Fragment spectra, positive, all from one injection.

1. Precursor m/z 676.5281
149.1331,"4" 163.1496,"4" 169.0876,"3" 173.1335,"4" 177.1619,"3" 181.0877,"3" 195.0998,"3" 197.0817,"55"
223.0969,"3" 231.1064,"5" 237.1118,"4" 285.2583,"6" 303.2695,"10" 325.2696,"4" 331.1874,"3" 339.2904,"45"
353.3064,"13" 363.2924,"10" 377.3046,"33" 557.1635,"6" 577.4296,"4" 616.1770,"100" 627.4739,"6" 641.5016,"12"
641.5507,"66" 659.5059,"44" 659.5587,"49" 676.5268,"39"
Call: Unassigned. tR 484 s.

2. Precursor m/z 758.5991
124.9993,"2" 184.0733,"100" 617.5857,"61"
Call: The ion is C43H85NO7P+. tR 483 s.
Peak assignments: m/z 184.0733 C5H15NO4P+; m/z 617.5857 C41H77O3+ (loss of C2H8NO4P)

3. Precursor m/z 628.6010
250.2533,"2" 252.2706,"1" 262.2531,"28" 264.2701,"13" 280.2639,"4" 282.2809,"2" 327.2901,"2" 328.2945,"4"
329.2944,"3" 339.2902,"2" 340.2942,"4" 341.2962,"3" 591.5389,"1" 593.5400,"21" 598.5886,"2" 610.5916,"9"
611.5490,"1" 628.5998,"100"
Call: The ion is C42H78NO2+. tR 486 s.
Peak assignments: m/z 250.2533 C17H32N+; m/z 252.2706 C17H34N+; m/z 262.2531 C18H32N+; m/z 264.2701 C18H34N+; m/z 280.2639 C18H34NO+; m/z 282.2809 C18H36NO+; m/z 610.5916 C42H76NO+ (loss of H2O); m/z 628.5998 precursor

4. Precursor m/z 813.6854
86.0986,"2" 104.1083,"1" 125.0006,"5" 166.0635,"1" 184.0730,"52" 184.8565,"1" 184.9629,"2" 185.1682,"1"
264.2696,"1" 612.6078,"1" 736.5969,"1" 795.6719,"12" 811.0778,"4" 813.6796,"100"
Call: Level 3: SM 42:2;O2 | C47H93N2O6P | [M+H]+. Sum composition; the individual chains are not resolved. tR 474 s.
Peak assignments: m/z 125.0006 C2H6O4P+; m/z 184.0730 C5H15NO4P+; m/z 795.6719 C47H92N2O5P+ (loss of H2O); m/z 813.6796 precursor

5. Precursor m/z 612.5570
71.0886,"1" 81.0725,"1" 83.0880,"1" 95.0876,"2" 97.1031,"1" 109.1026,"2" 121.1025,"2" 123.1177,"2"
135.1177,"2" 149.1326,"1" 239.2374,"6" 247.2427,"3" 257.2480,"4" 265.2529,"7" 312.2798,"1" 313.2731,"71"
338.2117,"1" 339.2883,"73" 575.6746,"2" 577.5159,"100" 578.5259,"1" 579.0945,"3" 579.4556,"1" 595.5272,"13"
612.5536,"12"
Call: Head-group and chain ions give diacylglycerol: DG 16:0_18:1, C37H70O5, [M+NH4]+. Double-bond positions are not determined. tR 474 s.
Peak assignments: m/z 239.2374 C16H31O+; m/z 265.2529 C18H33O+; m/z 313.2731 C19H37O3+; m/z 339.2883 C21H39O3+; m/z 595.5272 C37H71O5+ (loss of NH3); m/z 612.5536 precursor

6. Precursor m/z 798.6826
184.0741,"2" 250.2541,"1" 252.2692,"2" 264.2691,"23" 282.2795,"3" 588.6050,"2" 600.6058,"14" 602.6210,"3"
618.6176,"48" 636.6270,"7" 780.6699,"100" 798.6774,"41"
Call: Likely formula C47H91NO8 ([M+H]+, ion C47H92NO8+). tR 487 s.
Peak assignments: m/z 264.2691 C18H34N+; m/z 600.6058 C41H78NO+ (loss of C6H14O7); m/z 618.6176 C41H80NO2+ (loss of C6H12O6); m/z 636.6270 C41H82NO3+ (loss of C6H10O5); m/z 780.6699 C47H90NO7+ (loss of H2O); m/z 798.6774 precursor

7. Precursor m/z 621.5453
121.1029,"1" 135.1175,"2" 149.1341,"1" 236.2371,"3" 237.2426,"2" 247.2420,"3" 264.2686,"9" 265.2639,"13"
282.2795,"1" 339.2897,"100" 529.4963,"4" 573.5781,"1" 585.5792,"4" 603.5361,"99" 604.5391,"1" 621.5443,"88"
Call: Likely formula C39H72O5 ([M+H]+, ion C39H73O5+). tR 479 s.
Peak assignments: m/z 339.2897 C21H39O3+; m/z 603.5361 C39H71O4+ (loss of H2O); m/z 621.5443 precursor

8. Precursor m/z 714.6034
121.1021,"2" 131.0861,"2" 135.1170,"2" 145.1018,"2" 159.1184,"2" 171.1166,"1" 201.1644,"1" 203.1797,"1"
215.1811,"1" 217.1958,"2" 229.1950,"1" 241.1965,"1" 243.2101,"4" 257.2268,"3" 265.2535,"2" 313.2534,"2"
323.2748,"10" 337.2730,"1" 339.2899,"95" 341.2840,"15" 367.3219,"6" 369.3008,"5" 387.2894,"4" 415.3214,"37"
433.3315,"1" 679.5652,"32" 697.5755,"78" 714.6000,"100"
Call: Lipid: DG 18:1_24:5 (C45H76O5, [M+NH4]+). Chain lengths come from the fragments; sn-positions and double-bond positions are open. tR 487 s.
Peak assignments: m/z 243.2101 C18H27+; m/z 323.2748 C24H35+; m/z 339.2899 C21H39O3+; m/z 341.2840 C24H37O+; m/z 367.3219 C23H43O3+; m/z 369.3008 C22H41O4+; m/z 387.2894 C25H39O3+; m/z 415.3214 C27H43O3+; m/z 679.5652 C45H75O4+ (loss of H2O + NH3); m/z 697.5755 C45H77O5+ (loss of NH3); m/z 714.6000 precursor

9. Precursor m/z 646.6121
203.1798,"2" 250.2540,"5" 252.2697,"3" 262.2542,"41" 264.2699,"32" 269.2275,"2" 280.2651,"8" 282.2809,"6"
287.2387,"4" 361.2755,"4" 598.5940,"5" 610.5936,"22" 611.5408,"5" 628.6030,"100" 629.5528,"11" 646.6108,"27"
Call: Level 3: Cer 42:3;O2 | C42H79NO3 | [M+H]+. tR 483 s.
Peak assignments: m/z 250.2540 C17H32N+; m/z 262.2542 C18H32N+; m/z 264.2699 C18H34N+; m/z 280.2651 C18H34NO+; m/z 282.2809 C18H36NO+; m/z 287.2387 C20H31O+; m/z 598.5940 C41H76NO+ (loss of CH4O2); m/z 610.5936 C42H76NO+ (loss of 2 H2O); m/z 628.6030 C42H78NO2+ (loss of H2O); m/z 646.6108 precursor

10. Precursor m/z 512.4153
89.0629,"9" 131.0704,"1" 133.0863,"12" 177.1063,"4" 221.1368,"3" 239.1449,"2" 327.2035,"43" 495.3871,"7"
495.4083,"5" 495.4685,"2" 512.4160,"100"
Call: Likely formula C26H54O8 ([M+NH4]+, ion C26H58NO8+). tR 486 s.
Peak assignments: m/z 133.0863 C6H13O3+; m/z 327.2035 C14H31O8+ (loss of C12H27N); m/z 495.3871 C26H55O8+ (loss of NH3); m/z 512.4160 precursor
Candidates for C26H54O8 [M+NH4]+, with the chance of each: 14% Dodecylheptaglycol, CCCCCCCCCCCCOCCOCCOCCOCCOCCOCCOCCO; 7% CCCCCCCCCCC(C)OCCOCCOCCOCCOCCOCCOCCO (in silico); 6% CCCCCCCC(CCCC)OCCOCCOCCOCCOCCOCCOCCO; 73% not listed

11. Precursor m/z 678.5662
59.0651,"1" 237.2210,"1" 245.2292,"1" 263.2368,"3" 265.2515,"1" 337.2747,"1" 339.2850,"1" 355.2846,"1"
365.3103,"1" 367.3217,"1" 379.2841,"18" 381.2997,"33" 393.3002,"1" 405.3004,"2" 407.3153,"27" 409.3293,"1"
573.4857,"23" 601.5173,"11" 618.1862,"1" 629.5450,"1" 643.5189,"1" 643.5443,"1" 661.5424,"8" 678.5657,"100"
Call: Tentative composition C41H76NO6+. tR 486 s.
Peak assignments: m/z 263.2368 C18H31O+; m/z 379.2841 C23H39O4+; m/z 381.2997 C23H41O4+; m/z 405.3004 C25H41O4+; m/z 407.3153 C25H43O4+; m/z 573.4857 C37H65O4+ (loss of C4H11NO2); m/z 601.5173 C39H69O4+ (loss of C2H7NO2); m/z 661.5424 C41H73O6+ (loss of NH3); m/z 678.5657 precursor

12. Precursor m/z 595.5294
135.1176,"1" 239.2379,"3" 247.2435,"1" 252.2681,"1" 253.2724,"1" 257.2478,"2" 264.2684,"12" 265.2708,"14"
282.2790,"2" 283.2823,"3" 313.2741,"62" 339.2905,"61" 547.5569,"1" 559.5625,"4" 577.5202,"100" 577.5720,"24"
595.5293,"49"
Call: Tentative composition C37H71O5+. tR 473 s.
Peak assignments: m/z 313.2741 C19H37O3+; m/z 339.2905 C21H39O3+; m/z 577.5202 C37H69O4+ (loss of H2O); m/z 595.5293 precursor

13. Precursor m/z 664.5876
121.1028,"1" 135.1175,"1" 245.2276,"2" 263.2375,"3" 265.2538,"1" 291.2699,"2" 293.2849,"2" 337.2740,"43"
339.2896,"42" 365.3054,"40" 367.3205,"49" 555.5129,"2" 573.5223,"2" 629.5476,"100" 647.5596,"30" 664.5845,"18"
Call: Fragments are those of a diacylglycerol. Mass fits DG 38:3, C41H74O5, as [M+NH4]+. Only the total of carbons and double bonds is known. tR 486 s.
Peak assignments: m/z 337.2740 C21H37O3+; m/z 339.2896 C21H39O3+; m/z 365.3054 C23H41O3+; m/z 367.3205 C23H43O3+; m/z 629.5476 C41H73O4+ (loss of H2O + NH3); m/z 647.5596 C41H75O5+ (loss of NH3); m/z 664.5845 precursor

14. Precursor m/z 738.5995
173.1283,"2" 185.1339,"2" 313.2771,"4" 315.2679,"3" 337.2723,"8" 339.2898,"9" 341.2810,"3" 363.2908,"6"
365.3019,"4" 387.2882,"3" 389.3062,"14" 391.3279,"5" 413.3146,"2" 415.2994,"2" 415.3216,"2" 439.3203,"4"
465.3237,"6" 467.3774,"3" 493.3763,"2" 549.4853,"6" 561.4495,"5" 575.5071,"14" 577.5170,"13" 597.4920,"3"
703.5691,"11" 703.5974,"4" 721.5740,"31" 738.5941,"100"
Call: The ion is best explained as C47H80NO5+. tR 474 s.
Peak assignments: m/z 185.1339 C14H17+; m/z 313.2771 C22H35N+•; m/z 315.2679 C22H35O+; m/z 337.2723 C21H37O3+; m/z 339.2898 C21H39O3+; m/z 363.2908 C23H39O3+; m/z 387.2882 C25H39O3+; m/z 389.3062 C25H41O3+; m/z 415.3216 C27H43O3+; m/z 439.3203 C29H43O3+; m/z 465.3237 C30H43NO3+•; m/z 549.4853 C35H65O4+ (loss of C12H15NO); m/z 561.4495 C35H61O5+ (loss of C12H19N); m/z 577.5170 C37H69O4+ (loss of C10H11NO); m/z 597.4920 C39H65O4+ (loss of C8H15NO); m/z 703.5691 C47H75O4+ (loss of H2O + NH3); m/z 721.5740 C47H77O5+ (loss of NH3)

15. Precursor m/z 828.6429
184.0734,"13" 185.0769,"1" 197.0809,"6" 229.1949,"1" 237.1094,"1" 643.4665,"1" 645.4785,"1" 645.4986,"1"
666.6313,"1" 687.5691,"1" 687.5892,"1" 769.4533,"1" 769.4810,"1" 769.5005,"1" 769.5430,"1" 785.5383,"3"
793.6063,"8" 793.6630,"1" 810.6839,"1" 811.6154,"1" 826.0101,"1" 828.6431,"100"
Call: Precursor ion composition C47H91NO8P+; no structure assigned. tR 472 s.
Peak assignments: m/z 184.0734 C5H15NO4P+; m/z 197.0809 C10H13O4+; m/z 229.1949 C17H25+; m/z 687.5691 C40H80O6P+ (loss of C7H11NO2); m/z 828.6431 precursor

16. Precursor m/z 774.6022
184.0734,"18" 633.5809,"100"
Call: The ion is C43H85NO8P+. tR 480 s.
Peak assignments: m/z 184.0734 C5H15NO4P+; m/z 633.5809 C41H77O4+ (loss of C2H8NO4P)

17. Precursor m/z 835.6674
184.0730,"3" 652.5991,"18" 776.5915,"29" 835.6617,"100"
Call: [M+Na]+ of SM 42:2;O2, C47H93N2O6P. tR 477 s.
Peak assignments: m/z 776.5915 C44H84NNaO6P+ (loss of C3H9N); m/z 835.6617 precursor

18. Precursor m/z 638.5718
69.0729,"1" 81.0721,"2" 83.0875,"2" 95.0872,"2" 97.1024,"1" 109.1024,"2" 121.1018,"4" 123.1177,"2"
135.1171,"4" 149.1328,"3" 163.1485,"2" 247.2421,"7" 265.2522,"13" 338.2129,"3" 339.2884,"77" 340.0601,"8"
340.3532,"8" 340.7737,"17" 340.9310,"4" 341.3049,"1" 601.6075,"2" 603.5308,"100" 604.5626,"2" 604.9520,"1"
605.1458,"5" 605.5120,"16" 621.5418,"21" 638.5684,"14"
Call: diacylglycerol; DG 18:1_18:1; C39H72O5; [M+NH4]+. tR 479 s.
Peak assignments: m/z 135.1171 C10H15+; m/z 247.2421 C18H31+; m/z 265.2522 C18H33O+; m/z 339.2884 C21H39O3+; m/z 638.5684 precursor

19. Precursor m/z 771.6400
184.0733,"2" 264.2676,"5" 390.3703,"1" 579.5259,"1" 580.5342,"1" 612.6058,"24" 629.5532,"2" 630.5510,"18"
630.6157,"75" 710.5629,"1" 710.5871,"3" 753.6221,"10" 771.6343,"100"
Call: Likely formula C44H87N2O6P ([M+H]+, ion C44H88N2O6P+). tR 472 s.
Peak assignments: m/z 264.2676 C18H34N+; m/z 630.6157 C42H80NO2+ (loss of C2H8NO4P); m/z 771.6343 precursor

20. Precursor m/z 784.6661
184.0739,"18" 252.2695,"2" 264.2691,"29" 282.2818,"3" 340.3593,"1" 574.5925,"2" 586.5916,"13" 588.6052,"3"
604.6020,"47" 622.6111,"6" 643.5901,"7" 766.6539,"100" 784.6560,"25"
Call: Likely formula C46H89NO8 ([M+H]+, ion C46H90NO8+). Class: Sphingolipids. tR 474 s.
Peak assignments: m/z 184.0739 C9H12O4+•; m/z 264.2691 C18H34N+; m/z 586.5916 C40H76NO+ (loss of C6H14O7); m/z 604.6020 C40H78NO2+ (loss of C6H12O6); m/z 622.6111 C40H80NO3+ (loss of C6H10O5); m/z 643.5901 C39H79O6+ (loss of C7H11NO2); m/z 766.6539 C46H88NO7+ (loss of H2O)

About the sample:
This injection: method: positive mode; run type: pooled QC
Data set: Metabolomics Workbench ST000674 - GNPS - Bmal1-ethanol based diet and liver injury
